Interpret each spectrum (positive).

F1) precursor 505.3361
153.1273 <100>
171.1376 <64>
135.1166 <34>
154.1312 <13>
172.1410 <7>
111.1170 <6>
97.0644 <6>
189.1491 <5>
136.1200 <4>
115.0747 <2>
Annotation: Putatively Rha-C10-C10 (C26H48O9, [M+H]+): CCCCCCCC(CC(=O)O)OC(=O)CC(CCCCCCC)OC1OC(C)C(O)C(O)C1O Stereochemistry is not determined. Class: Lipids and lipid-like molecules / Fatty Acyls. Observed at 438 s.
Fragment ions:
  97.0644 C6H9O+
  111.1170 C8H15+
  115.0747 C6H11O2+
  135.1166 C10H15+
  153.1273 C10H17O+
  171.1376 C10H19O2+
  189.1491 C10H21O3+

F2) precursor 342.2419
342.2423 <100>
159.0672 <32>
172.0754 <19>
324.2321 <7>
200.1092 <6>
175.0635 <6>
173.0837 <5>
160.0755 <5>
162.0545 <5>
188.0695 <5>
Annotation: Ion C22H32NO2+, likely [M+H]+ of C22H31NO2; structure open. Class: Quinolines and derivatives. (p = 0.96). Observed at 442 s.
Fragment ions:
  159.0672 C10H9NO+•
  160.0755 C10H10NO+
  162.0545 C9H8NO2+
  172.0754 C11H10NO+
  173.0837 C11H11NO+•
  188.0695 C11H10NO2+
  324.2321 C22H30NO+ (loss of H2O)
  342.2423 precursor

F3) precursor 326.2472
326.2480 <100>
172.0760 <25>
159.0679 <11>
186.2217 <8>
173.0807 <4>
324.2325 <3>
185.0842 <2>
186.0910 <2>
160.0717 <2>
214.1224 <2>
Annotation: Ion C22H32NO+, likely [M+H]+ of C22H31NO; structure open. Class: Quinolines and derivatives. (p = 0.96). Observed at 446 s.
Fragment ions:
  159.0679 C10H9NO+•
  172.0760 C11H10NO+
  186.0910 C12H12NO+
  214.1224 C14H16NO+
  326.2480 precursor
Ranked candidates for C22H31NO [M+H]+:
  2-[(E)-tridec-4-enyl]-1H-quinolin-4-one, CCCCCCCCC=CCCCc1cc(=O)c2ccccc2[nH]1, p=30%
  not listed, p=70%

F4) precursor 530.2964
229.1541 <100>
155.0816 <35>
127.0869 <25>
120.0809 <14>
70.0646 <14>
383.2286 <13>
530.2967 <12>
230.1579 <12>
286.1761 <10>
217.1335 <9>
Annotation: Ion C27H40N5O6+, likely [M+H]+ of C27H39N5O6; structure open. Class: Polypeptides. (p = 0.98). Observed at 202 s.
Fragment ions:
  70.0646 C4H8N+
  120.0809 C8H10N+
  127.0869 C6H11N2O+
  155.0816 C7H11N2O2+
  217.1335 C13H17N2O+
  229.1541 C11H21N2O3+
  286.1761 C13H24N3O4+
  383.2286 C18H31N4O5+
  530.2967 precursor
Ranked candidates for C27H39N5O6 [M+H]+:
  CCC(C)C(NC(=O)C1CCCN1C(=O)C(Cc1ccccc1)NC(=O)C1CCCN1C(=O)CN)C(=O)O, p=49%
  CC(C)CC(NC(=O)C1CCCN1C(=O)C(Cc1ccccc1)NC(=O)C1CCCN1C(=O)CN)C(=O)O, p=21%
  not listed, p=30%

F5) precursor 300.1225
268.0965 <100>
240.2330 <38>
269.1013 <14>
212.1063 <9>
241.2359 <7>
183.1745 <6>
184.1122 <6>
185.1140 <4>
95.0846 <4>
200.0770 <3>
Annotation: Ion C17H18NO4+, likely [M+H]+ of C17H17NO4; structure open. (p = 0.90). Observed at 315 s.
Fragment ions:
  184.1122 C13H14N+
  212.1063 C14H14NO+ (loss of C3H4O3)
  268.0965 C16H14NO3+ (loss of CH4O)
Ranked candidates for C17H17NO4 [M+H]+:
  COC(=O)c1cc2cc3c4c(c2oc1=O)CCCN4CCC3 (in silico), p=21%
  not listed, p=79%

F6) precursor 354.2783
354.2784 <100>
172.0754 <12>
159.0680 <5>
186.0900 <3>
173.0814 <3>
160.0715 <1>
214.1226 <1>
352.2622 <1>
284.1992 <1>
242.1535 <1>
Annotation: Ion C24H36NO+, likely [M+H]+ of C24H35NO; structure open. Class: Quinolines and derivatives. (p = 0.99). Observed at 501 s.
Fragment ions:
  159.0680 C10H9NO+•
  172.0754 C11H10NO+
  214.1226 C14H16NO+
  242.1535 C16H20NO+
  354.2784 precursor
Ranked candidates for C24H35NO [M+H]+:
  CCCCCCCCC=CCCCCCc1cc(=O)c2ccccc2[nH]1 (in silico), p=12%
  not listed, p=88%

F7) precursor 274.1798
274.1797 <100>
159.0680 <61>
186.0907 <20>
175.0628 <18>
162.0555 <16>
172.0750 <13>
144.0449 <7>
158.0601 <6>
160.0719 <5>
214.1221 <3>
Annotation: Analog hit: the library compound | CCCCCC=CCc1c(C)c(O)c2ccccc2[n+]1[O-] | [M+H]+ | delta -12.0000 | -C. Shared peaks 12, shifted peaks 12. That gives C17H23NO2 ([M+H]+). The link is tentative. Observed at 349 s.
Fragment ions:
  144.0449 C9H6NO+
  158.0601 C10H8NO+
  159.0680 C10H9NO+•
  162.0555 C9H8NO2+
  172.0750 C11H10NO+
  175.0628 C10H9NO2+•
  186.0907 C12H12NO+ (loss of C5H12O)
  214.1221 C14H16NO+ (loss of C3H8O)
  274.1797 precursor

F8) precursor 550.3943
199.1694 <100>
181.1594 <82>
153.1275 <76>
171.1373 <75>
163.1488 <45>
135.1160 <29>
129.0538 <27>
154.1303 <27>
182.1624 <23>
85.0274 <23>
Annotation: Ion formula C28H56NO9+; adduct and structure open. Another ion of the same compound would help confirm this. (p = 0.97). Observed at 484 s.
Fragment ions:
  85.0274 C4H5O2+
  129.0538 C6H9O3+
  135.1160 C10H15+
  153.1275 C10H17O+
  163.1488 C12H19+
  171.1373 C10H19O2+
  199.1694 C12H23O2+

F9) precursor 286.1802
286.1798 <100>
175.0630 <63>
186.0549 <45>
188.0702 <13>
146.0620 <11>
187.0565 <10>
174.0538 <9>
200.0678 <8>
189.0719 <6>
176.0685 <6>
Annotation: Ion C18H24NO2+, likely [M+H]+ of C18H23NO2; structure open. (p = 0.94). Observed at 619 s.
Fragment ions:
  174.0538 C10H8NO2+
  175.0630 C10H9NO2+•
  186.0549 C11H8NO2+
  188.0702 C11H10NO2+ (loss of C7H14)
  286.1798 precursor
Ranked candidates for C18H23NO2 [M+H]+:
  1-hydroxy-2-(non-1-en-1-yl)quinolin-4-one, CCCCCCCC=Cc1cc(=O)c2ccccc2n1O, p=30%
  CCCCCCCC=Cc1[nH]c2ccccc2c(=O)c1O (in silico), p=12%
  not listed, p=58%

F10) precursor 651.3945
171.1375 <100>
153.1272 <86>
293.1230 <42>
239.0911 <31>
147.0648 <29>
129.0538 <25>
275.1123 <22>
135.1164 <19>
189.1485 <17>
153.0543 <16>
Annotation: Ion C32H59O13+, likely [M+H]+ of C32H58O13; structure open. (p = 1.00). Observed at 405 s.
Fragment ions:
  129.0538 C6H9O3+
  135.1164 C10H15+
  147.0648 C6H11O4+
  153.0543 C8H9O3+
  153.1272 C10H17O+
  171.1375 C10H19O2+
  189.1485 C10H21O3+
  239.0911 C12H15O5+
  275.1123 C12H19O7+
  293.1230 C12H21O8+
Ranked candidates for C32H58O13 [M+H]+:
  Rha-Rha-C10-C10, CCCCCCCC(CC(=O)O)OC(=O)CC(CCCCCCC)OC1OC(C)C(O)C(O)C1OC1OC(C)C(O)C(O)C1O, p=49%
  CCCCCCCC(CC(=O)O)OC(=O)CC(CCCCCCC)OC1OC(C)C(O)C(OC2OC(C)C(O)C(O)C2O)C1O, p=8%
  not listed, p=43%

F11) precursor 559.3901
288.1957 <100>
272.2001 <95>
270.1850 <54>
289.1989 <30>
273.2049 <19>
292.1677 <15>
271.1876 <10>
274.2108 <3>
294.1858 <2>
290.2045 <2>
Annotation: Unassigned. Observed at 381 s.

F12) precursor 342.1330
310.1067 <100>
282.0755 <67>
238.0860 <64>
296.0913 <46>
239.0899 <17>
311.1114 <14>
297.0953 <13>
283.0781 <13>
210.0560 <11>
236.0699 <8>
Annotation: Ion formula C19H20NO5+; adduct and structure open. (p = 0.98). Observed at 199 s.
Fragment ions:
  236.0699 C15H10NO2+
  238.0860 C15H12NO2+
  282.0755 C16H12NO4+ (loss of C3H8O)
  296.0913 C17H14NO4+ (loss of C2H6O)
  310.1067 C18H16NO4+ (loss of CH4O)

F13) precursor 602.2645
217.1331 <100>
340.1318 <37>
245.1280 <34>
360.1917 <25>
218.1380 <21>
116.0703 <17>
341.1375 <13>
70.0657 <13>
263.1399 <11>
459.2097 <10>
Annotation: Ion C29H40N5O7S+, likely [M+H]+ of C29H39N5O7S; structure open. (p = 0.95). Observed at 228 s.
Fragment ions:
  70.0657 C4H8N+
  116.0703 C5H10NO2+
  217.1331 C13H17N2O+
  245.1280 C14H17N2O2+
  340.1318 C15H22N3O4S+
  459.2097 C28H31N2O2S+
Ranked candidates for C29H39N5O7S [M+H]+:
  CSCCC(NC(=O)C1CCC(=O)N1)C(=O)N1CCCC1C(=O)NC(Cc1ccccc1)C(=O)N1CCCC1C(=O)O (in silico), p=22%
  not listed, p=78%

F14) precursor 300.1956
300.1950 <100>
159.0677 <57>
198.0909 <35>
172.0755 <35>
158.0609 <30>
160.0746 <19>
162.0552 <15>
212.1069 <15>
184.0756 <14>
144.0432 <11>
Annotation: Level 3: related to the [M+H]+ ion of a known compound, CCCCCC=CCc1c(C)c(O)c2ccccc2[n+]1[O-], with +CH2 (+14.0157 Da). 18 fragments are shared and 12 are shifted. So [M+H]+ of C19H25NO2. Most simply one more CH2 (methylated form or homolog), position undetermined. The formula is firmer than the structure. Observed at 372 s.
Fragment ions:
  144.0432 C9H6NO+
  159.0677 C10H9NO+•
  160.0746 C10H10NO+
  162.0552 C9H8NO2+
  172.0755 C11H10NO+
  184.0756 C12H10NO+
  198.0909 C13H12NO+
  212.1069 C14H14NO+ (loss of C5H12O)
  300.1950 precursor

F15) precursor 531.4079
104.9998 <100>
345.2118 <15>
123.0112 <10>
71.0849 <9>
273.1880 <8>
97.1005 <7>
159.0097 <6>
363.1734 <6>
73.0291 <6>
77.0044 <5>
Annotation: Ion C30H59O5S+, likely [M+H]+ of C30H58O5S; structure open. Class: Carboxylic acids and derivatives. (p = 0.97). Observed at 644 s.
Fragment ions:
  71.0849 C5H11+
  73.0291 C3H5O2+
  97.1005 C7H13+
  104.9998 C3H5O2S+
  123.0112 C3H7O3S+
  273.1880 C15H29O2S+
Ranked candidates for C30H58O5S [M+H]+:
  Didodecyl 3,3'-sulphinylbispropionate, CCCCCCCCCCCCOC(=O)CC[S+]([O-])CCC(=O)OCCCCCCCCCCCC, p=44%
  CCCCCCCCCCCCOC(=O)CCSCCC(=O)OCCCCCCC(O)CCCCC, p=4%
  CCCCCCCCCCCCOC(=O)CCSCC(O)C(=O)OCCCCCCCCCCCC, p=3%
  CCCCCCCCCCCCOC(=O)CCSCCC(=O)OCCCCCCCCCCCCO (in silico), p=3%
  not listed, p=46%

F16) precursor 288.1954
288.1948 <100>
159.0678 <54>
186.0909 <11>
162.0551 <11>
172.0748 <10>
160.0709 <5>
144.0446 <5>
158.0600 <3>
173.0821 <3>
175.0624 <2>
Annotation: Ion formula C18H26NO2+; adduct and structure open. Class: Quinolines and derivatives. (p = 1.00). Observed at 374 s.
Fragment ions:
  144.0446 C9H6NO+
  158.0600 C10H8NO+
  159.0678 C10H9NO+•
  162.0551 C9H8NO2+
  172.0748 C11H10NO+
  186.0909 C12H12NO+
  288.1948 precursor

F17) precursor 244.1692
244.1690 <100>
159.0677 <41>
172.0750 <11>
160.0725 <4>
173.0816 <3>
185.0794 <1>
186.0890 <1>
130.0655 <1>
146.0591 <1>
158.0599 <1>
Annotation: HHQ, CCCCCCCc1cc(=O)c2ccccc2[nH]1; C16H21NO, [M+H]+. No standard was run. (p = 1.00). Observed at 323 s.
Fragment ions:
  159.0677 C10H9NO+•
  172.0750 C11H10NO+ from *CCc1cc(=O)c2ccccc2[nH]1
  244.1690 precursor
Ranked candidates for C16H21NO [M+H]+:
  HHQ, CCCCCCCc1cc(=O)c2ccccc2[nH]1, p=100%
  not listed, p=0%

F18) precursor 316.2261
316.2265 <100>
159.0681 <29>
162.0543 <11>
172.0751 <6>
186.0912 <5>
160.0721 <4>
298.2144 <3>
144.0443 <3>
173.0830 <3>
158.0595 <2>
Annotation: Ion C20H30NO2+, likely [M+H]+ of C20H29NO2; structure open. (p = 1.00). Observed at 431 s.
Fragment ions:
  144.0443 C9H6NO+
  158.0595 C10H8NO+
  159.0681 C10H9NO+•
  162.0543 C9H8NO2+
  172.0751 C11H10NO+
  186.0912 C12H12NO+
  316.2265 precursor
Ranked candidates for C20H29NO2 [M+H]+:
  CCCCCCCCCCCc1cc(O)c2ccccc2[n+]1[O-] (in silico), p=13%
  not listed, p=87%

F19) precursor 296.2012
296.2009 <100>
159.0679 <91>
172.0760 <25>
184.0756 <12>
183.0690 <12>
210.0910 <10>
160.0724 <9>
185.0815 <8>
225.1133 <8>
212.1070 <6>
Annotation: Ion formula C20H26NO+; adduct and structure open. (p = 0.99). Observed at 395 s.
Fragment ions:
  159.0679 C10H9NO+•
  172.0760 C11H10NO+
  184.0756 C12H10NO+
  210.0910 C14H12NO+ (loss of C6H14)
  212.1070 C14H14NO+ (loss of C6H12)
  296.2009 precursor

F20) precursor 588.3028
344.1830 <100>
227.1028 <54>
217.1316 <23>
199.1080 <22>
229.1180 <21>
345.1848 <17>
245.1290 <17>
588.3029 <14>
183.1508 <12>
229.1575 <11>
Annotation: Ion C29H42N5O8+, likely [M+H]+ of C29H41N5O8; structure open. Class: Polypeptides. (p = 0.96). Observed at 188 s.
Fragment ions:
  199.1080 C9H15N2O3+
  217.1316 C11H15N5+•
  227.1028 C10H15N2O4+
  229.1180 C10H17N2O4+
  229.1575 C16H21O+
  245.1290 C14H17N2O2+
  588.3029 precursor
Ranked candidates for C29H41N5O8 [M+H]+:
  CC(C)C(NC(=O)C(CCC(=O)O)NC(=O)C1CCCN1C(=O)C(Cc1ccccc1)NC(=O)C1CCCN1)C(=O)O (in silico), p=18%
  CC(C)C(NC(=O)C(CCC(=O)O)NC(=O)C1CCCN1C(=O)C1CCCN1C(=O)C(N)Cc1ccccc1)C(=O)O (in silico), p=3%
  not listed, p=79%

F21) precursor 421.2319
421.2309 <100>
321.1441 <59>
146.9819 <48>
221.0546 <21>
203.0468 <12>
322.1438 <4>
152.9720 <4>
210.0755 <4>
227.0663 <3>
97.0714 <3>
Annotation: Ion C18H39NaO7P+, likely [M+Na]+ of C18H39O7P; structure open. Class: Organic phosphoric acids and derivatives. (p = 0.96). Observed at 418 s.
Fragment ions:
  146.9819 C2H5NaO4P+
  221.0546 C6H15NaO5P+
  321.1441 C12H27NaO6P+
  421.2309 precursor
Ranked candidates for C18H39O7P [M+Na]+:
  Tri(butoxyethyl)phosphate, CCCCOCCOP(=O)(OCCOCCCC)OCCOCCCC, p=17%
  not listed, p=83%

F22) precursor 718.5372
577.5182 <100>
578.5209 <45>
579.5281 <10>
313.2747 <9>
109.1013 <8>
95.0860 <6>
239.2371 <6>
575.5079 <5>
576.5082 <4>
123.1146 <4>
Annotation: Lipid: PE 34:1 (C39H76NO8P, [M+H]+). Only the total of carbons and double bonds is known. Observed at 777 s.
Fragment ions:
  95.0860 C7H11+
  109.1013 C8H13+
  239.2371 C16H31O+
  577.5182 C37H69O4+

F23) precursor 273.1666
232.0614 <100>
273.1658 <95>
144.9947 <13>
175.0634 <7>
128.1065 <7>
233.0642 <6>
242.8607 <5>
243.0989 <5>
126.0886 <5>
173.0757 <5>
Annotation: Unassigned. Observed at 753 s.

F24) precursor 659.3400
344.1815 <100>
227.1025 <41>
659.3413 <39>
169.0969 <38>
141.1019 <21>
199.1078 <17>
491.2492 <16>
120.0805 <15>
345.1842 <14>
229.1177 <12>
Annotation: Ion C32H47N6O9+, likely [M+H]+ of C32H46N6O9; structure open. (p = 1.00). Observed at 192 s.
Fragment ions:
  120.0805 C8H10N+
  141.1019 C7H13N2O+
  169.0969 C8H13N2O2+
  199.1078 C9H15N2O3+
  227.1025 C10H15N2O4+
  229.1177 C10H17N2O4+
  344.1815 C15H26N3O6+
  491.2492 C24H35N4O7+
  659.3413 precursor
Ranked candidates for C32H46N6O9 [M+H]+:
  CC(N)C(=O)N1CCCC1C(=O)NC(Cc1ccccc1)C(=O)N1CCCC1C(=O)NC(CCC(=O)O)C(=O)NC(C(=O)O)C(C)C (in silico), p=23%
  not listed, p=77%

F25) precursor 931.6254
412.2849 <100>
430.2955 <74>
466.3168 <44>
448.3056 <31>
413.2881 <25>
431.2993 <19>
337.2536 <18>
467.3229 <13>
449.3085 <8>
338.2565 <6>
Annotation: Ion formula C52H87N2O12+; adduct and structure open. Class: Steroids and steroid derivatives. (p = 1.00). Observed at 286 s.
Fragment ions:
  412.2849 C26H38NO3+
  430.2955 C26H40NO4+
  448.3056 C26H42NO5+
  466.3168 C26H44NO6+

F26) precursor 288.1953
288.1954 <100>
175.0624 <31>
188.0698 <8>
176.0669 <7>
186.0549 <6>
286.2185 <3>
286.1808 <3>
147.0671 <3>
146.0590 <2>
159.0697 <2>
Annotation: Ion formula C18H26NO2+; adduct and structure open. Class: Quinolines and derivatives. (p = 1.00). Observed at 410 s.
Fragment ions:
  146.0590 C9H8NO+
  175.0624 C10H9NO2+•
  188.0698 C11H10NO2+
  288.1954 precursor

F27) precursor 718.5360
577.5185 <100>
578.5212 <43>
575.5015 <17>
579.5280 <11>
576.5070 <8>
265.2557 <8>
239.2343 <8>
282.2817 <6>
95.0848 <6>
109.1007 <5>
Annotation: Level 3: PE 34:1 | C39H76NO8P | [M+H]+. Sum composition; the individual chains are not resolved. Observed at 559 s.
Fragment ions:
  95.0848 C7H11+
  109.1007 C8H13+
  575.5015 C37H67O4+
  577.5185 C37H69O4+

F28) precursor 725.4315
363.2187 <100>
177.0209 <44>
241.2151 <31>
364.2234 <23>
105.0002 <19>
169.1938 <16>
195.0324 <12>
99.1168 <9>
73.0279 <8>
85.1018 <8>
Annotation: Ion formula C36H69O10S2+; adduct and structure open. (p = 0.92). Observed at 423 s.
Fragment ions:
  73.0279 C3H5O2+
  85.1018 C6H13+
  99.1168 C7H15+
  105.0002 C3H5O2S+
  169.1938 C12H25+
  177.0209 C6H9O4S+
  195.0324 C6H11O5S+
  241.2151 C15H29O2+
  363.2187 C18H35O5S+

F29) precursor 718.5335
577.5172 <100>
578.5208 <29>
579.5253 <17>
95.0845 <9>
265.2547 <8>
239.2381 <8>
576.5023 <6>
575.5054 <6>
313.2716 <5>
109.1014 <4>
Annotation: Ion formula C39H77NO8P+; adduct and structure open. Class: Glycerophospholipids. (p = 0.95). Observed at 536 s.
Fragment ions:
  95.0845 C7H11+
  109.1014 C8H13+
  577.5172 C37H69O4+

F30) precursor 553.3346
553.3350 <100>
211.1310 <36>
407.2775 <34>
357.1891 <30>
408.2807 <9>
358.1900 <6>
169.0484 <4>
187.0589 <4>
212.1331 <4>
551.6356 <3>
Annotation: Ion C28H50NaO9+, likely [M+Na]+ of C28H50O9; structure open. Class: Fatty Acyls. (p = 0.97). Observed at 465 s.
Fragment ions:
  169.0484 C8H9O4+
  187.0589 C8H11O5+
  211.1310 C10H20NaO3+
  357.1891 C18H29O7+
  553.3350 precursor
Ranked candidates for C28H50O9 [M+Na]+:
  CCCCCCC=CCC(CC(=O)OC(CCCCCCC)CC(=O)O)OC1OC(C)C(O)C(O)C1O, p=12%
  CCCCCCCC=CC(CC(=O)O)OC(=O)CC(CCCCCCC)OC1OC(C)C(O)C(O)C1O (in silico), p=11%
  not listed, p=77%

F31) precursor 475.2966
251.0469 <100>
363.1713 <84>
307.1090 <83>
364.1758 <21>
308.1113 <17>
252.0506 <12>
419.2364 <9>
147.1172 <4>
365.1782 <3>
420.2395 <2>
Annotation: Ion C28H44O4P+, likely [M+H]+ of C28H43O4P; structure open. Class: Organic phosphoric acids and derivatives. (p = 0.90). Observed at 611 s.
Fragment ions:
  251.0469 C12H12O4P+
  307.1090 C16H20O4P+
  363.1713 C20H28O4P+
Ranked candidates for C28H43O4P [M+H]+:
  bis(2,4-ditert-butylphenyl) hydrogen phosphate, CC(C)(C)c1ccc(OP(=O)(O)Oc2ccc(C(C)(C)C)cc2C(C)(C)C)c(C(C)(C)C)c1, p=30%
  bis(2,6-ditert-butylphenyl) hydrogen phosphate, CC(C)(C)c1cccc(C(C)(C)C)c1OP(=O)(O)Oc1c(C(C)(C)C)cccc1C(C)(C)C, p=7%
  CC(C)(C)CC(C)(C)c1ccc(OP(=O)(O)Oc2ccc(C(C)(C)CC(C)(C)C)cc2)cc1, p=4%
  bis(3,5-ditert-butylphenyl) hydrogen phosphate, CC(C)(C)c1cc(OP(=O)(O)Oc2cc(C(C)(C)C)cc(C(C)(C)C)c2)cc(C(C)(C)C)c1, p=3%
  not listed, p=56%

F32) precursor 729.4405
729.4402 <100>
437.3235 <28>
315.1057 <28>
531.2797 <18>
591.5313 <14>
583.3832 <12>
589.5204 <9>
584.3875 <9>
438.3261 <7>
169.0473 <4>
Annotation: Ion C36H66NaO13+, likely [M+Na]+ of C36H66O13; structure open. (p = 0.94). Observed at 495 s.
Fragment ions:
  169.0473 C6H10NaO4+
  437.3235 C24H46NaO5+
  531.2797 C26H43O11+
  583.3832 C32H55O9+
  729.4402 precursor
Ranked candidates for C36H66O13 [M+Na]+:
  CCCCCCCCCC(CC(=O)O)OC(=O)CC(CCCCCCCCC)OC1OC(C)C(O)C(O)C1OC1OC(C)C(O)C(O)C1O, p=44%
  not listed, p=56%

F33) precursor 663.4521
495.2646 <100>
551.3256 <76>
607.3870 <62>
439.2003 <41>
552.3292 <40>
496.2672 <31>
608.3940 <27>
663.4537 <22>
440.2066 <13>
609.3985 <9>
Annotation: [M+H]+, C42H63O4P, CC(C)(C)c1ccc(OP(=O)(Oc2ccc(C(C)(C)C)cc2C(C)(C)C)Oc2ccc(C(C)(C)C)cc2C(C)(C)C)c(C(C)(C)C)c1, Tris(2,4-di-tert-butylphenyl)phosphate [level 2]. (Organic acids and derivatives > Organic phosphoric acids and derivatives). Observed at 728 s.
Fragment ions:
  495.2646 C30H40O4P+
  551.3256 C34H48O4P+
  663.4537 precursor

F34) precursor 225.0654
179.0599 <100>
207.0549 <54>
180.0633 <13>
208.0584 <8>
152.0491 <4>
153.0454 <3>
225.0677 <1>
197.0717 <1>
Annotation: Level 2: phenazine-1-carboxylic acid | C13H8N2O2 | [M+H]+ | O=C(O)c1cccc2nc3ccccc3nc12. Observed at 264 s.
Fragment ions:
  152.0491 C11H6N+ (loss of C2H3NO2)
  179.0599 C12H7N2+ (loss of CH2O2)
  207.0549 C13H7N2O+ (loss of H2O)
  225.0677 precursor

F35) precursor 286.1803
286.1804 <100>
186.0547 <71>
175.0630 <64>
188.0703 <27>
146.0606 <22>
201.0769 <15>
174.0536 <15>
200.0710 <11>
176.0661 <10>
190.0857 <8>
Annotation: Ion C18H24NO2+, likely [M+H]+ of C18H23NO2; structure open. Class: Quinolines and derivatives. (p = 0.95). Observed at 657 s.
Fragment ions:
  146.0606 C9H8NO+
  174.0536 C10H8NO2+
  175.0630 C10H9NO2+•
  186.0547 C11H8NO2+
  188.0703 C11H10NO2+ (loss of C7H14)
  190.0857 C11H12NO2+ (loss of C7H12)
  200.0710 C12H10NO2+ (loss of C6H14)
  286.1804 precursor
Ranked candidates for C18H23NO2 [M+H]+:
  1-hydroxy-2-(non-1-en-1-yl)quinolin-4-one, CCCCCCCC=Cc1cc(=O)c2ccccc2n1O, p=30%
  CCCCCCCC=Cc1[nH]c2ccccc2c(=O)c1O (in silico), p=12%
  not listed, p=58%

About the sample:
Source: Pseudomonas aeruginosa
MS platform: impact
Study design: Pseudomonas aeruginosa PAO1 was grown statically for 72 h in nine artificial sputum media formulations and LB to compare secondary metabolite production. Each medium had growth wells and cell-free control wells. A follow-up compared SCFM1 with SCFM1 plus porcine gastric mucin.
Run details: medium: LB; setting: static 24-well plate, 37 C; strain: PAO1; time: 72 h
Dataset: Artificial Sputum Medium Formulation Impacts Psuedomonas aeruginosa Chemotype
Keywords: artificial sputum medium, ASM, Biofilm
